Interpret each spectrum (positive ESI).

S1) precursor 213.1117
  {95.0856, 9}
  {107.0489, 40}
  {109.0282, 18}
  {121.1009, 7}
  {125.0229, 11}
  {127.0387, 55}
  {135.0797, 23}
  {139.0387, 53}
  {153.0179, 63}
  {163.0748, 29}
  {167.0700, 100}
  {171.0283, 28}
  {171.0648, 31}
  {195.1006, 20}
Likely formula C11H16O4 ([M+H]+, ion C11H17O4+). Confidence 0.97. tR 525 s.
Structure candidates for C11H16O4 [M+H]+, most likely first: 0.07 4-(3-hydroxypropyl)-2,6-dimethoxyphenol, COc1cc(CCCO)cc(OC)c1O; 0.04 2,6-diethoxy-4-(hydroxymethyl)phenol, CCOc1cc(CO)cc(OCC)c1O; 0.89 none of these

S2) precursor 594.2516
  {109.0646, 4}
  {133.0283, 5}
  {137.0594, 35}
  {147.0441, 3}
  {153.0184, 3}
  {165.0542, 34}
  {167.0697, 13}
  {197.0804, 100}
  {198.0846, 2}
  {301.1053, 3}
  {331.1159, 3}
Likely formula C29H36O12 ([M+NH4]+, ion C29H40NO12+). Confidence 0.99. tR 525 s.

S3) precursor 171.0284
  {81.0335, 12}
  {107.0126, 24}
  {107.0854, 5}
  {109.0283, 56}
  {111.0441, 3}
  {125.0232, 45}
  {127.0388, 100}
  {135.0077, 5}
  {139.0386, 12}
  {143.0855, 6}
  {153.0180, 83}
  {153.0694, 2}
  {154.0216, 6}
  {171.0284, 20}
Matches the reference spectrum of Gallic acid. Formula C7H6O5, ion [M+H]+, structure O=C(O)c1cc(O)c(O)c(O)c1. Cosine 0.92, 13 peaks. tR 528 s.

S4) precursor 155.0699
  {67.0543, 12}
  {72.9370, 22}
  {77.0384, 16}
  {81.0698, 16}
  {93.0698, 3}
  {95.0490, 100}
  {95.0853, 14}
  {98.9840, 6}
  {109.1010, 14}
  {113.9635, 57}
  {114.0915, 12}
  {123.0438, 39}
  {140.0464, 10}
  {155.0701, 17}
Composition C8H11O3+; not identified further. Possibly formed in the source. Confidence 1.00. tR 528 s.

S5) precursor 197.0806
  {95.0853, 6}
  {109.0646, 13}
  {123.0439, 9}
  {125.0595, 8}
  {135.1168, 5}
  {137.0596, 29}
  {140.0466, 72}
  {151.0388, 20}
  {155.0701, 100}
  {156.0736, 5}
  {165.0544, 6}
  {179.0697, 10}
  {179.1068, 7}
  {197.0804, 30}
Composition C10H13O4+; not identified further. Confidence 1.00. tR 526 s.

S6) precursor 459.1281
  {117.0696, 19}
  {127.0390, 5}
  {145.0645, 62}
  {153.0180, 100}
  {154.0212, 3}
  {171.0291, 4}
Composition C23H23O10+; not identified further. Confidence 0.98. tR 530 s.

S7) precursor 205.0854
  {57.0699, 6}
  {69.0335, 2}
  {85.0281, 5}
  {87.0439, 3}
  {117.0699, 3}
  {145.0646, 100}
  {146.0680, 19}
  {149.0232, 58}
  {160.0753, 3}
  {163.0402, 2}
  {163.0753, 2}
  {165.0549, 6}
Composition C12H13O3+; not identified further. Confidence 1.00. tR 528 s.

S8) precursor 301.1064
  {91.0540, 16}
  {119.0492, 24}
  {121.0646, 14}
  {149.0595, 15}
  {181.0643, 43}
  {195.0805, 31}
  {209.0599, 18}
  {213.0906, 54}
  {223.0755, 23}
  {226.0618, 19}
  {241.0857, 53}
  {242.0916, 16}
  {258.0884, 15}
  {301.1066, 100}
Composition C17H17O5+; not identified further. Confidence 1.00. tR 524 s.

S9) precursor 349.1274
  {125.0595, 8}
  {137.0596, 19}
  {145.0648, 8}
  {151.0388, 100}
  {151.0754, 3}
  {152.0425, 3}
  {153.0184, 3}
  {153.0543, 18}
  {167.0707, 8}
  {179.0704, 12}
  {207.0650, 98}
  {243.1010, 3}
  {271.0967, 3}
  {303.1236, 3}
Composition C18H21O7+; not identified further. Confidence 1.00. tR 524 s.

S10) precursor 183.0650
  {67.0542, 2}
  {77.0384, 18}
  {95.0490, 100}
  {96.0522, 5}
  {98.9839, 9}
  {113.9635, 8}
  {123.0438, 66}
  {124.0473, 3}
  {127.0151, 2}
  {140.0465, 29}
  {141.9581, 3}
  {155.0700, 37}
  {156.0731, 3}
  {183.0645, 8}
Level 2: Syringaldehyde | C9H10O4 | [M+H]+ | COc1cc(C=O)cc(OC)c1O A positional isomer or stereoisomer could give the same spectrum. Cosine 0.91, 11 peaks. tR 529 s.

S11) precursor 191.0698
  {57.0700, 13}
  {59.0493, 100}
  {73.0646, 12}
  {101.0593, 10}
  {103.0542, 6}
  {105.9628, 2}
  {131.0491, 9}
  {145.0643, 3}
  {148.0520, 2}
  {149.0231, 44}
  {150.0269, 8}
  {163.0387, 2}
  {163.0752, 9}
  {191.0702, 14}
Composition C11H11O3+; not identified further. Possibly formed in the source. Confidence 0.97. tR 527 s.

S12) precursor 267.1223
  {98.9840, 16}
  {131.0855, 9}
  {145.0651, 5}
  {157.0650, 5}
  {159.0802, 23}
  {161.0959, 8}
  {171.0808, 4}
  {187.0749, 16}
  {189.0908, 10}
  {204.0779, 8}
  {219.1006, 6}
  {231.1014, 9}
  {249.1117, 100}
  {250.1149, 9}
Likely formula C14H18O5 ([M+H]+, ion C14H19O5+). Confidence 0.93. tR 527 s.

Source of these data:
The study covers: Aspergillaceae sp., Meruliaceae sp.
MS platform: Q Exactive Plus
Extract: 50/50 methanol/water
Material: unwetted wood shavings
Project: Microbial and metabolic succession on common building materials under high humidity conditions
Keywords: metabolomics, built environment, wood
MassIVE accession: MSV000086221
